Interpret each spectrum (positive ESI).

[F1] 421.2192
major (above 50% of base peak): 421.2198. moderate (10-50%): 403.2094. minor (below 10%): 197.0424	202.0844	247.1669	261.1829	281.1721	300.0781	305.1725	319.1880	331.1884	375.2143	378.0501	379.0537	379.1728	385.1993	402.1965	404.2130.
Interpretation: Peaks explained: 403.2094 C21H32NaO6+, 375.2143 C20H32NaO5+. C21H34NaO7+; most likely C21H34O7 as [M+Na]+. No structure assigned. RT = 211 s

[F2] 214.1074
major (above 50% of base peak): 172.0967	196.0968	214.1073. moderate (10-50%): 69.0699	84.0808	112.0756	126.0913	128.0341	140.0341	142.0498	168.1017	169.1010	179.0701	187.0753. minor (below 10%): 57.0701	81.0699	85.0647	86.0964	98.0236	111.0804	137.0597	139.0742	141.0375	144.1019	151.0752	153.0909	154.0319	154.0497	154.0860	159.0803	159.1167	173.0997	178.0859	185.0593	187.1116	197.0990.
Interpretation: Main product ions: 196.0968 C10H14NO3+, 172.0967 C8H14NO3+, 140.0341 C6H6NO3+, 112.0756 C6H10NO+. C10H16NO4+; most likely C10H15NO4 as [M+H]+. No structure assigned. RT = 211 s

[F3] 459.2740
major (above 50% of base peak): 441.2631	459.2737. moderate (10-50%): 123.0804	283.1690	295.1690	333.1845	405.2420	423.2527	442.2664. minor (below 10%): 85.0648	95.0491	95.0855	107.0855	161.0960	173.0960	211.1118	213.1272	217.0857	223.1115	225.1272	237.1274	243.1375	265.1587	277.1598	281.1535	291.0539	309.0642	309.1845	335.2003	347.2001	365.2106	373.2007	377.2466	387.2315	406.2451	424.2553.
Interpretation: Fragments: 441.2631 C27H37O5+, 405.2420 C27H33O3+, 295.1690 C20H23O2+, 123.0804 C8H11O+. Ion formula probably C27H39O6+. RT = 212 s

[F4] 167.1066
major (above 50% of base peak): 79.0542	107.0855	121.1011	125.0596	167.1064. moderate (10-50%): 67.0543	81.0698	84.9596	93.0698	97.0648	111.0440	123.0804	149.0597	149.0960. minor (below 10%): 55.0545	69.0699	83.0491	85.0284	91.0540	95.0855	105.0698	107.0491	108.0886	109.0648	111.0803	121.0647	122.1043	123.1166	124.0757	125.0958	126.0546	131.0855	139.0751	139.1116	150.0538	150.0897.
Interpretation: C10H15O2+; most likely C10H14O2 as [M+H]+. No structure assigned. RT = 212 s

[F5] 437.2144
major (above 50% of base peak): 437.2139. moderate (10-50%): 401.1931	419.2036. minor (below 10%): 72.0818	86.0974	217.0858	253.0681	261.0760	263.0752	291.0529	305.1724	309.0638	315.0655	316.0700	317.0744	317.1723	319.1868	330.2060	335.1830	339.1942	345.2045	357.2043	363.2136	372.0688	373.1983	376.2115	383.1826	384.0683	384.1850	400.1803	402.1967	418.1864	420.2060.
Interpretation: C21H34NaO8+; most likely C21H34O8 as [M+Na]+. No structure assigned. RT = 212 s.
Ranked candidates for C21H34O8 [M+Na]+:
- 0.10 CC1=C(C)OC(=O)C(CC=CO)C(C)C(O)C(O)C(C)(O)CC(C)C(=O)C(O)C1
- 0.90 other

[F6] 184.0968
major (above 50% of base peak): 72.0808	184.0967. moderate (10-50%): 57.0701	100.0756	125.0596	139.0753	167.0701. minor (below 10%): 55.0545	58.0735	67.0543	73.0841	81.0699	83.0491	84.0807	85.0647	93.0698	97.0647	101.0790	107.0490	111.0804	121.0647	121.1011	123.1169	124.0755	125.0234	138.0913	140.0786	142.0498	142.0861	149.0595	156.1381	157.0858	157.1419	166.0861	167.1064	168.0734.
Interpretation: Ion formula C9H14NO3+; adduct and structure open. RT = 213 s

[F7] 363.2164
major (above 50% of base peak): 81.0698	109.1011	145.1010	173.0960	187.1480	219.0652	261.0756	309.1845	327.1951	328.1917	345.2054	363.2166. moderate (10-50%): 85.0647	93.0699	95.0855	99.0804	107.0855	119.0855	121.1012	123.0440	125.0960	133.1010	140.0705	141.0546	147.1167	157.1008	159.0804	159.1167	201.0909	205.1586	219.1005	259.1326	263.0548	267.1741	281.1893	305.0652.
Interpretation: Ion formula C21H31O5+; adduct and structure open. RT = 213 s

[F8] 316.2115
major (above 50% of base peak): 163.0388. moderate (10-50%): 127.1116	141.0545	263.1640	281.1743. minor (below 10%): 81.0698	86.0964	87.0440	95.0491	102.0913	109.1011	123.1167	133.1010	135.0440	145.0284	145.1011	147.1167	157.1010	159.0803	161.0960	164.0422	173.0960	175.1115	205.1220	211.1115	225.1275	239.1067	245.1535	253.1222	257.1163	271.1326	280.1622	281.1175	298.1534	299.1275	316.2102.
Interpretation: C16H30NO5+; most likely C16H26O5 as [M+NH4]+. No structure assigned. RT = 214 s

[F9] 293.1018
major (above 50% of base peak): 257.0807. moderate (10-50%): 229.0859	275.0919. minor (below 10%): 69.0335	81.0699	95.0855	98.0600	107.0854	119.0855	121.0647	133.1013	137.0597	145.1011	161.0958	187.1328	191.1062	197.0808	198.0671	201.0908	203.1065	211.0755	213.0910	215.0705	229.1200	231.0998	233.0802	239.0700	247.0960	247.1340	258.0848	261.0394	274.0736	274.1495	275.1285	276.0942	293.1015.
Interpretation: Formula C15H16O6, ion [M+H]+. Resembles Altenuene (COc1cc(O)c2c(c1)C1=CC(O)C(O)CC1(C)OC2=O) but not peak for peak; possibly an isomer. RT = 215 s

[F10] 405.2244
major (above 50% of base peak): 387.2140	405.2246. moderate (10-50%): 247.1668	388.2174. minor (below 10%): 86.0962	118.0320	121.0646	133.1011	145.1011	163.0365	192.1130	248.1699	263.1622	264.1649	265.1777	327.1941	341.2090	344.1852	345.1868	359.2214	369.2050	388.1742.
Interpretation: C21H34NaO6+; most likely C21H34O6 as [M+Na]+. No structure assigned. Class: Prenol lipids. RT = 217 s

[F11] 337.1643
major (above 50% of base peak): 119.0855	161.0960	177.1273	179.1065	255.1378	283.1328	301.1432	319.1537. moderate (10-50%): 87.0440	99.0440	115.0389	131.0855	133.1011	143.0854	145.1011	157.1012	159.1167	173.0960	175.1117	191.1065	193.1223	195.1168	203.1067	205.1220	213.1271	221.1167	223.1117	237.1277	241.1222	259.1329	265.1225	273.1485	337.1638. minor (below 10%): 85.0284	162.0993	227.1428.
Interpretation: Ion formula C18H25O6+; adduct and structure open. RT = 220 s

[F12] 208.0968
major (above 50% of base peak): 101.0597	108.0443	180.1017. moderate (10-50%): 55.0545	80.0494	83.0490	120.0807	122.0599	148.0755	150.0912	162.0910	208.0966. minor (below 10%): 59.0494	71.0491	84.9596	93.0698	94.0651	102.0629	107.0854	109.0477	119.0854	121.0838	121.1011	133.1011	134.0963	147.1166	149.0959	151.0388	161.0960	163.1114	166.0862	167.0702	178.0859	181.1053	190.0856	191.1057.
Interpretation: Ion formula C11H14NO3+; adduct and structure open. RT = 221 s.
Ranked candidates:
- 0.06 5-[2-formyl-5-(hydroxymethyl)pyrrol-1-yl]pentanoic acid, O=Cc1ccc(CO)n1CCCCC(=O)O as [M+H-H2O]+ (in silico)
- 0.06 CC(C)C1C(=O)OCc2ccc(C=O)n21 as [M+H]+
- 0.03 CC(CC(=O)O)Cn1c(C=O)ccc1CO as [M+H-H2O]+ (in silico)
- 0.85 other

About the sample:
Sample origin: Alternaria
Instrument: Q Exactive
Preparation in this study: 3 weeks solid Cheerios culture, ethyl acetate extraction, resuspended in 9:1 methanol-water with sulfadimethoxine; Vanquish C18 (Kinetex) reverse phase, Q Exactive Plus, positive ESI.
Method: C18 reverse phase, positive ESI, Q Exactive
Material: fungal culture extract
Extract: ethyl acetate
Time: 3 weeks
Project: Chemical and Genetic Fungal Diversity
Tags: LCMS, ALTERNARIA
